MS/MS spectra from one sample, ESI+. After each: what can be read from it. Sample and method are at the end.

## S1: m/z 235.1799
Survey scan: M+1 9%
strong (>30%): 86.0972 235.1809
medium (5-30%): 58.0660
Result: Likely formula C14H22N2O ([M+H]+, ion C14H23N2O+). Eluted at 10.9 min.
Peak assignments: 58.0660: C3H8N+; 86.0972: C5H12N+; 235.1809: C14H23N2O+ precursor

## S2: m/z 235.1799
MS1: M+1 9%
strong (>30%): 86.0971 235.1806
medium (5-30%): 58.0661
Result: Likely formula C14H22N2O ([M+H]+, ion C14H23N2O+). Eluted at 11.1 min.
Peak assignments: 58.0661: C3H8N+; 86.0971: C5H12N+; 235.1806: C14H23N2O+ precursor

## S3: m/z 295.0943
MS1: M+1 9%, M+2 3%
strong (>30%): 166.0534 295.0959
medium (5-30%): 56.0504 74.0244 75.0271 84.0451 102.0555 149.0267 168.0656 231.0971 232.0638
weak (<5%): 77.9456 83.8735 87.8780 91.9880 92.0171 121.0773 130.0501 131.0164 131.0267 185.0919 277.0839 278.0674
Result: Likely formula C10H18N2O6S ([M+H]+, ion C10H19N2O6S+). Eluted at 11.5 min.
Peak assignments: 56.0504: C3H6N+; 74.0244: C2H4NO2+; 75.0271: C3H7S+; 84.0451: C4H6NO+; 102.0555: C4H8NO2+; 149.0267: C5H9O3S+; 166.0534: C5H12NO3S+; 168.0656: C8H10NO3+; 231.0971: C9H15N2O5+ loss of CH4OS; 232.0638: C9H14NO4S+ loss of CH5NO2; 295.0959: C10H19N2O6S+ precursor
Chance of each structure for C10H18N2O6S [M+H]+: C[S+]([O-])CCC(NC(=O)C(N)CCC(=O)O)C(=O)O 0.16; gamma-Glutamyl-methionine sulfoxide, C[S+]([O-])CCC(NC(=O)CCC(N)C(=O)O)C(=O)O 0.12; none of these 0.72

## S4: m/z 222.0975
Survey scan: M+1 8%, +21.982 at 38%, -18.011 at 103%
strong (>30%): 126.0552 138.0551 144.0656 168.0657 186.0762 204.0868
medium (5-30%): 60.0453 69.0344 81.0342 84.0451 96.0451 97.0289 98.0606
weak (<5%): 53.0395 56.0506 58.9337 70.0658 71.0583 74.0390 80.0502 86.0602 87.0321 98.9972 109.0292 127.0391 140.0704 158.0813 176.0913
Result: N-acetylglucosamine, C8H15NO6, [M+H]+, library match (level 2). SMILES C1(CO)OC(O)C(N=C(C)O)C(O)C1O Could also be N-Acetyl-D-Mannosamine (CC(O)=NC(C=O)C(O)C(O)C(O)CO). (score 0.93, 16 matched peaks). Eluted at 9.6 min.
Peak assignments: 56.0506: C3H6N+; 60.0453: C2H6NO+; 69.0344: C4H5O+; 70.0658: C4H8N+; 80.0502: C5H6N+; 81.0342: C5H5O+; 84.0451: C4H6NO+; 96.0451: C5H6NO+; 97.0289: C5H5O2+; 98.0606: C5H8NO+; 109.0292: C6H5O2+; 126.0552: C6H8NO2+ loss of C2H8O4; 127.0391: C6H7O3+ loss of C2H9NO3; 138.0551: C7H8NO2+ loss of CH8O4; 140.0704: C7H10NO2+ loss of CH6O4; 144.0656: C6H10NO3+ loss of C2H6O3; 168.0657: C8H10NO3+ loss of 3 H2O; 186.0762: C8H12NO4+ loss of 2 H2O; 204.0868: C8H14NO5+ loss of H2O

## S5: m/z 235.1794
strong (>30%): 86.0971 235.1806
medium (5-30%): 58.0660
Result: Likely formula C14H22N2O ([M+H]+, ion C14H23N2O+). Eluted at 9.5 min.
Peak assignments: 58.0660: C3H8N+; 86.0971: C5H12N+; 235.1806: C14H23N2O+ precursor

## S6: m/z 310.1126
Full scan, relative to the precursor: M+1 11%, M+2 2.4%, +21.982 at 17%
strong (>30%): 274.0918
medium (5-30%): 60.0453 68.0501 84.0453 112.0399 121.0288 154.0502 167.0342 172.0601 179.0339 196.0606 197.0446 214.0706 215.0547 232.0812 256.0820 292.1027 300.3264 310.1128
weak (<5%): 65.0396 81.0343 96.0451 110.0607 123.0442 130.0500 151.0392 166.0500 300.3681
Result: C11H19NO9, seen as [M+H]+. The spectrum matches N-acetylneuraminate, OC1CC(O)(C(=O)O)OC(C(O)C(O)CO)C1N=C(C)O (MSI level 2). The isomer Aceneuramic acid (CC(=O)NC(C(O)CC(=O)C(=O)O)C(O)C(O)C(O)CO) fits about as well. Eluted at 10.6 min.
Peak assignments: 60.0453: C2H6NO+; 68.0501: C4H6N+; 81.0343: C5H5O+; 84.0453: C4H6NO+; 96.0451: C5H6NO+; 110.0607: C6H8NO+; 112.0399: C5H6NO2+; 121.0288: C7H5O2+; 123.0442: C7H7O2+; 130.0500: C5H8NO3+; 151.0392: C8H7O3+; 154.0502: C7H8NO3+; 166.0500: C8H8NO3+; 167.0342: C8H7O4+; 172.0601: C7H10NO4+; 179.0339: C9H7O4+; 196.0606: C9H10NO4+; 197.0446: C9H9O5+; 214.0706: C9H12NO5+ loss of C2H8O4; 215.0547: C9H11O6+ loss of C2H9NO3; 232.0812: C9H14NO6+ loss of C2H6O3; 256.0820: C11H14NO6+ loss of 3 H2O; 274.0918: C11H16NO7+ loss of 2 H2O; 292.1027: C11H18NO8+ loss of H2O; 310.1128: C11H20NO9+ precursor

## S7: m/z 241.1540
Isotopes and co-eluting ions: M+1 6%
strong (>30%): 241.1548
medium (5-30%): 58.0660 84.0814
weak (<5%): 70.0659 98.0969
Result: Ion formula C12H21N2O3+; adduct and structure open. Eluted at 9.5 min.
Peak assignments: 58.0660: C3H8N+; 70.0659: C4H8N+; 84.0814: C5H10N+; 98.0969: C6H12N+; 241.1548: C12H21N2O3+ precursor
Chance of each structure: N,N-dimethyl-prolyl-proline, C[N+]1(C)CCCC1C(=O)N1CCCC1C(=O)O as [M]+ 0.30; CN(C)CCC=CC(=O)N1CCCC1C(=O)O as [M+H]+ (in silico) 0.03; none of these 0.67

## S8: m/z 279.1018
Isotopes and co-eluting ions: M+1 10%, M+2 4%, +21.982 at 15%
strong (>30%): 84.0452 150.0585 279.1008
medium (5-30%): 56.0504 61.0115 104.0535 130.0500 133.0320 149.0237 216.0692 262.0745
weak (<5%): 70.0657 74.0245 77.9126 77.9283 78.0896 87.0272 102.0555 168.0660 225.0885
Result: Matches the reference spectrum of gamma-Glutamylmethionine. Formula C10H18N2O5S, ion [M+H]+, structure CSCCC(N=C(O)CCC(N)C(=O)O)C(=O)O. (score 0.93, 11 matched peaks). Eluted at 9.7 min.
Peak assignments: 56.0504: C3H6N+; 61.0115: C2H5S+; 84.0452: C4H6NO+; 87.0272: C4H7S+; 102.0555: C4H8NO2+ (*CCC(N)C(=O)O); 104.0535: C4H10NS+; 130.0500: C5H8NO3+; 133.0320: C5H9O2S+ (*C(CCSC)C(=O)O); 150.0585: C5H12NO2S+; 168.0660: C8H10NO3+; 216.0692: C9H14NO3S+ loss of CH5NO2; 262.0745: C10H16NO5S+ loss of NH3; 279.1008: C10H19N2O5S+ precursor

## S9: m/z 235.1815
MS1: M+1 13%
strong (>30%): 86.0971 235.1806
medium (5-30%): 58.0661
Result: Likely formula C14H22N2O ([M+H]+, ion C14H23N2O+). Eluted at 11.1 min.
Peak assignments: 58.0661: C3H8N+; 86.0971: C5H12N+; 235.1806: C14H23N2O+ precursor

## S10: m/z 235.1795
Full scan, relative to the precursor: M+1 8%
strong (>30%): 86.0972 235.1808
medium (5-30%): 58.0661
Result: Likely formula C14H22N2O ([M+H]+, ion C14H23N2O+). Eluted at 9.6 min.
Peak assignments: 58.0661: C3H8N+; 86.0972: C5H12N+; 235.1808: C14H23N2O+ precursor

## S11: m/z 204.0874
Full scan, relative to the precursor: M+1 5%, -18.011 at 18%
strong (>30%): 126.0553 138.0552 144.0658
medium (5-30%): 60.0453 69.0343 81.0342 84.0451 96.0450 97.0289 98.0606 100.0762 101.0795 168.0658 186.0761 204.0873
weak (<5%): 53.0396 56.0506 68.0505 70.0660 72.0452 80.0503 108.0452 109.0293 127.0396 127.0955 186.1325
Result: Ion formula C8H14NO5+; adduct and structure open. Eluted at 9.3 min.
Peak assignments: 60.0453: C2H6NO+; 69.0343: C4H5O+; 81.0342: C5H5O+; 84.0451: C4H6NO+; 96.0450: C5H6NO+; 97.0289: C5H5O2+; 98.0606: C5H8NO+; 100.0762: C5H10NO+; 126.0553: C6H8NO2+ loss of C2H6O3; 138.0552: C7H8NO2+ loss of CH6O3; 144.0658: C6H10NO3+ loss of C2H4O2; 168.0658: C8H10NO3+ loss of 2 H2O; 186.0761: C8H12NO4+ loss of H2O; 204.0873: C8H14NO5+ precursor

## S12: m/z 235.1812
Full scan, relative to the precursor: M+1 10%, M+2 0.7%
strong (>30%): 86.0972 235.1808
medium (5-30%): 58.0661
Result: Likely formula C14H22N2O ([M+H]+, ion C14H23N2O+). Eluted at 11.4 min.
Peak assignments: 58.0661: C3H8N+; 86.0972: C5H12N+; 235.1808: C14H23N2O+ precursor

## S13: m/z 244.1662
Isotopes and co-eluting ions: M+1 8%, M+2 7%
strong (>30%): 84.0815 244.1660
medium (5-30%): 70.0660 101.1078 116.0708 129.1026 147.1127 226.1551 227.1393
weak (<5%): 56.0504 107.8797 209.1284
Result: C11H21N3O3, [M+H]+: Lysylproline or an isomer (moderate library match). NCCCCC(N)C(=O)N1CCCC1C(=O)O. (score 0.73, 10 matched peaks). Eluted at 12.2 min.
Peak assignments: 56.0504: C3H6N+; 70.0660: C4H8N+; 84.0815: C5H10N+; 101.1078: C5H13N2+; 116.0708: C5H10NO2+; 129.1026: C6H13N2O+; 147.1127: C6H15N2O2+ loss of C5H7NO; 209.1284: C11H17N2O2+ loss of H2O + NH3; 226.1551: C11H20N3O2+ loss of H2O; 227.1393: C11H19N2O3+ loss of NH3; 244.1660: C11H22N3O3+ precursor

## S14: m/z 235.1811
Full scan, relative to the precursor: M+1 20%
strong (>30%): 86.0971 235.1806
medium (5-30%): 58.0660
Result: Likely formula C14H22N2O ([M+H]+, ion C14H23N2O+). Eluted at 9.6 min.
Peak assignments: 58.0660: C3H8N+; 86.0971: C5H12N+; 235.1806: C14H23N2O+ precursor

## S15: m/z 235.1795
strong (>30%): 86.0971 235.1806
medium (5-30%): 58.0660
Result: Likely formula C14H22N2O ([M+H]+, ion C14H23N2O+). Eluted at 9.7 min.
Peak assignments: 58.0660: C3H8N+; 86.0971: C5H12N+; 235.1806: C14H23N2O+ precursor

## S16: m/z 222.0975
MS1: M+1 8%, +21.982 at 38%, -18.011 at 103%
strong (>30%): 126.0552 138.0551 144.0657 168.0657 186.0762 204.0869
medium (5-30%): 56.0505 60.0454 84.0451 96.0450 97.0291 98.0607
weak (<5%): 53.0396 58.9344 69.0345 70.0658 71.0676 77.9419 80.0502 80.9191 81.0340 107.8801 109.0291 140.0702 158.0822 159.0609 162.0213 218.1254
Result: N-acetylglucosamine, C8H15NO6, [M+H]+, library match (level 2). SMILES C(C)(O)=NC1C(O)OC(CO)C(O)C1O The spectrum does not separate it from N-Acetyl-D-Mannosamine (CC(O)=NC(C=O)C(O)C(O)C(O)CO). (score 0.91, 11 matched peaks). Eluted at 9.6 min.
Peak assignments: 56.0505: C3H6N+; 60.0454: C2H6NO+; 69.0345: C4H5O+; 70.0658: C4H8N+; 80.0502: C5H6N+; 81.0340: C5H5O+; 84.0451: C4H6NO+; 96.0450: C5H6NO+; 97.0291: C5H5O2+; 98.0607: C5H8NO+; 109.0291: C6H5O2+; 126.0552: C6H8NO2+ loss of C2H8O4; 138.0551: C7H8NO2+ loss of CH8O4; 140.0702: C7H10NO2+ loss of CH6O4; 144.0657: C6H10NO3+ loss of C2H6O3; 168.0657: C8H10NO3+ loss of 3 H2O; 186.0762: C8H12NO4+ loss of 2 H2O; 204.0869: C8H14NO5+ loss of H2O

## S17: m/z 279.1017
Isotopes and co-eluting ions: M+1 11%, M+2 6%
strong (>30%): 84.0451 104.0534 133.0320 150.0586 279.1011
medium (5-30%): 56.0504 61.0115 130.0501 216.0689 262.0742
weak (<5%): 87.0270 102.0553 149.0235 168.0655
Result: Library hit: gamma-Glutamylmethionine; C10H18N2O5S; [M+H]+; CSCCC(N=C(O)CCC(N)C(=O)O)C(=O)O. A positional isomer or stereoisomer could give the same spectrum. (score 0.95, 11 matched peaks). Eluted at 9.6 min.
Peak assignments: 56.0504: C3H6N+; 61.0115: C2H5S+; 84.0451: C4H6NO+; 87.0270: C4H7S+; 102.0553: C4H8NO2+ (*CCC(N)C(=O)O); 104.0534: C4H10NS+; 130.0501: C5H8NO3+; 133.0320: C5H9O2S+ (*C(CCSC)C(=O)O); 150.0586: C5H12NO2S+; 168.0655: C8H10NO3+; 216.0689: C9H14NO3S+ loss of CH5NO2; 262.0742: C10H16NO5S+ loss of NH3; 279.1011: C10H19N2O5S+ precursor

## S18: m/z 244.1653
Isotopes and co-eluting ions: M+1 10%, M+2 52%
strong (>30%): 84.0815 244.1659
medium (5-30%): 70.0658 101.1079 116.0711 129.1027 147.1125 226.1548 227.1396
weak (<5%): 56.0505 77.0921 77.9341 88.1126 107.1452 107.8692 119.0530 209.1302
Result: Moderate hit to Lysylproline, NCCCCC(N)C(=O)N1CCCC1C(=O)O; C11H21N3O3 as [M+H]+. The formula is firmer than the structure. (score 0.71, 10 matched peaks). Eluted at 12.4 min.
Peak assignments: 56.0505: C3H6N+; 70.0658: C4H8N+; 84.0815: C5H10N+; 101.1079: C5H13N2+; 116.0711: C5H10NO2+; 129.1027: C6H13N2O+; 147.1125: C6H15N2O2+ loss of C5H7NO; 226.1548: C11H20N3O2+ loss of H2O; 227.1396: C11H19N2O3+ loss of NH3; 244.1659: C11H22N3O3+ precursor

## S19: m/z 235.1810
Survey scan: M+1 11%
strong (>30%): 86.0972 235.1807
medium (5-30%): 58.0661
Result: Likely formula C14H22N2O ([M+H]+, ion C14H23N2O+). Eluted at 11.2 min.
Peak assignments: 58.0661: C3H8N+; 86.0972: C5H12N+; 235.1807: C14H23N2O+ precursor

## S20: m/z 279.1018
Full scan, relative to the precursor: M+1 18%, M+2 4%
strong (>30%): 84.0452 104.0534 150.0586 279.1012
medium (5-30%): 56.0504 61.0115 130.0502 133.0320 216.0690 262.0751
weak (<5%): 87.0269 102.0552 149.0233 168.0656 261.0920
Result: C10H18N2O5S, seen as [M+H]+. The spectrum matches gamma-Glutamylmethionine, CSCCC(N=C(O)CCC(N)C(=O)O)C(=O)O (MSI level 2). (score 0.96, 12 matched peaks). Eluted at 9.6 min.
Peak assignments: 56.0504: C3H6N+; 61.0115: C2H5S+; 84.0452: C4H6NO+; 87.0269: C4H7S+; 102.0552: C4H8NO2+ (*CCC(N)C(=O)O); 104.0534: C4H10NS+; 130.0502: C5H8NO3+; 133.0320: C5H9O2S+ (*C(CCSC)C(=O)O); 150.0586: C5H12NO2S+; 168.0656: C8H10NO3+; 216.0690: C9H14NO3S+ loss of CH5NO2; 261.0920: C10H17N2O4S+ loss of H2O; 262.0751: C10H16NO5S+ loss of NH3; 279.1012: C10H19N2O5S+ precursor

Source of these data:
Organism: Homo sapiens
Acquired on: Thermo Q Exactive HF hybrid Orbitrap
This injection: material: feces; clinical group: peanut allergic; time: infancy; chromatography: HILIC; SeQuant ZIC-pHILIC (150 x 2.1 mm,5um); allergic infant: Allergic infant
Title: Stool global metabolite levels in peanut allergy (Part 2)
